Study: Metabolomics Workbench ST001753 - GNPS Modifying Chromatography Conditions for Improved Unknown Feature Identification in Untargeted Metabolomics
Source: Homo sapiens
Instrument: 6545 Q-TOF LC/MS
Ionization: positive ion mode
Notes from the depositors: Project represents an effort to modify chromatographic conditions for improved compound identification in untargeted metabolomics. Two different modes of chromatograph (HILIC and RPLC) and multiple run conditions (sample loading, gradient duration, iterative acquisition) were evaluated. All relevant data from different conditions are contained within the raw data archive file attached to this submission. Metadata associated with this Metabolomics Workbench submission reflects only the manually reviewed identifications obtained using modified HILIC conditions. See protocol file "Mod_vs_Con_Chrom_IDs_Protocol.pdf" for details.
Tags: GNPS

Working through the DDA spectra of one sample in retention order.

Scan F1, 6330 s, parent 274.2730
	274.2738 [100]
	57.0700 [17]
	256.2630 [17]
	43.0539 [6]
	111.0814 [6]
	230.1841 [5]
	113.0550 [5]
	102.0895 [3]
Ion formula C16H36NO2+; adduct and structure open. Estimated probability 1.00.
Assigned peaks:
m/z 274.2738 C16H36NO2+ precursor
m/z 256.2630 C16H34NO+
m/z 111.0814 C7H11O+
m/z 57.0700 C4H9+
m/z 43.0539 C3H7+

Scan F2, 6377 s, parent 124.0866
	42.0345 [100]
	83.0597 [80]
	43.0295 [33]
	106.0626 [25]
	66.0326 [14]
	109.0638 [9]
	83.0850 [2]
Ion formula C6H10N3+; adduct and structure open. Estimated probability 1.00.
Assigned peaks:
m/z 83.0597 C4H7N2+
m/z 66.0326 C4H4N+
m/z 42.0345 C2H4N+

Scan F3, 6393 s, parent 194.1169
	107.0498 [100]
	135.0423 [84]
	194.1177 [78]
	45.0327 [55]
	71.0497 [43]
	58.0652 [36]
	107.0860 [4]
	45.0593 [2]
Ion formula C11H16NO2+; adduct and structure open. Estimated probability 1.00.
Assigned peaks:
m/z 194.1177 C11H16NO2+ precursor
m/z 107.0498 C7H7O+
m/z 71.0497 C4H7O+
m/z 58.0652 C3H8N+
m/z 45.0327 C2H5O+

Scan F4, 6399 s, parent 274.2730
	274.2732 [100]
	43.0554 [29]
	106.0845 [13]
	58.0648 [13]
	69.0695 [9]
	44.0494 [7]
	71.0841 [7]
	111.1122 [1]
Likely formula C16H35NO2 ([M+H]+, ion C16H36NO2+). Estimated probability 0.96.
Assigned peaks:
m/z 274.2732 C16H36NO2+ precursor
m/z 69.0695 C5H9+
m/z 58.0648 C3H8N+
m/z 44.0494 C2H6N+
m/z 43.0554 C3H7+
Chance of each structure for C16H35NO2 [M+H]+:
Lauryldiethanolamine, CCCCCCCCCCCCN(CCO)CCO 0.35
none of these 0.65

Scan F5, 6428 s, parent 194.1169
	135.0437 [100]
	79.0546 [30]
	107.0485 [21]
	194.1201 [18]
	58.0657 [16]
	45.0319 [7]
Likely formula C11H15NO2 ([M+H]+, ion C11H16NO2+). Estimated probability 0.98.
Assigned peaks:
m/z 135.0437 C8H7O2+
m/z 107.0485 C7H7O+
m/z 79.0546 C6H7+
m/z 58.0657 C3H8N+
Chance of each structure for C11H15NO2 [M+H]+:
Butyl 4-aminobenzoate, CCCCOC(=O)c1ccc(N)cc1 0.36
none of these 0.64

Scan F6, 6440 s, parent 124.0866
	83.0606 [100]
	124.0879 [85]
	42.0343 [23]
Ion formula C6H10N3+; adduct and structure open. Estimated probability 0.99.
Assigned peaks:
m/z 124.0879 C6H10N3+ precursor
m/z 83.0606 C4H7N2+
m/z 42.0343 C2H4N+

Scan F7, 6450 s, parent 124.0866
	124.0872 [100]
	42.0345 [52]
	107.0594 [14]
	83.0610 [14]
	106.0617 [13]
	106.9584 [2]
Ion formula C6H10N3+; adduct and structure open. Estimated probability 1.00.
Assigned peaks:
m/z 124.0872 C6H10N3+ precursor
m/z 107.0594 C6H7N2+
m/z 83.0610 C4H7N2+
m/z 42.0345 C2H4N+

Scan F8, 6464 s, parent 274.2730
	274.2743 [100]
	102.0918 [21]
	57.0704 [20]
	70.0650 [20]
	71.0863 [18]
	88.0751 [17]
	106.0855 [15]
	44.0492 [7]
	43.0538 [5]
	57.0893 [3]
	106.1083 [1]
Ion formula C16H36NO2+; adduct and structure open. Estimated probability 0.99.
Assigned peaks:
m/z 274.2743 C16H36NO2+ precursor
m/z 71.0863 C5H11+
m/z 57.0704 C4H9+
m/z 43.0538 C3H7+

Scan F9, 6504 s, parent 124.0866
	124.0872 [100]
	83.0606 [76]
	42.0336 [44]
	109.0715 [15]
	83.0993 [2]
Ion formula C6H10N3+; adduct and structure open. Likely class: Organonitrogen compounds. Estimated probability 1.00.
Assigned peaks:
m/z 124.0872 C6H10N3+ precursor
m/z 83.0606 C4H7N2+
m/z 42.0336 C2H4N+

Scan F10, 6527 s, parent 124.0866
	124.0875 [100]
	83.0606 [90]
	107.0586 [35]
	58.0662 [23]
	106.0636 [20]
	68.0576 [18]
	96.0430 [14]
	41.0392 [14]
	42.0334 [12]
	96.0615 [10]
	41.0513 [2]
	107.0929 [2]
Ion formula C6H10N3+; adduct and structure open. Estimated probability 1.00.
Assigned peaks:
m/z 124.0875 C6H10N3+ precursor
m/z 83.0606 C4H7N2+
m/z 58.0662 C3H8N+
m/z 42.0334 C2H4N+
m/z 41.0392 C3H5+

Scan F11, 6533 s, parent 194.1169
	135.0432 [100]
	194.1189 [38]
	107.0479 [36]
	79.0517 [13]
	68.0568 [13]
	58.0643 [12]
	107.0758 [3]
Ion formula C11H16NO2+; adduct and structure open. Estimated probability 1.00.
Assigned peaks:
m/z 194.1189 C11H16NO2+ precursor
m/z 135.0432 C8H7O2+
m/z 107.0479 C7H7O+
m/z 58.0643 C3H8N+
Chance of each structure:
(4-carboxyphenyl)methyl-trimethylazanium, C[N+](C)(C)Cc1ccc(C(=O)O)cc1 as [M]+ 0.14
2-phenyl-2-(trimethylazaniumyl)acetate, C[N+](C)(C)C(C(=O)[O-])c1ccccc1 as [M+H]+ 0.03
C[N+](C)(C)CC(=O)c1ccc(O)cc1 as [M]+ (in silico) 0.03
none of these 0.80

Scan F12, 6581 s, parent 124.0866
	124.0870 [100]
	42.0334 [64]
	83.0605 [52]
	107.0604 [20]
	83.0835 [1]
Ion formula C6H10N3+; adduct and structure open. Estimated probability 1.00.
Assigned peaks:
m/z 124.0870 C6H10N3+ precursor
m/z 107.0604 C6H7N2+
m/z 83.0605 C4H7N2+
m/z 42.0334 C2H4N+
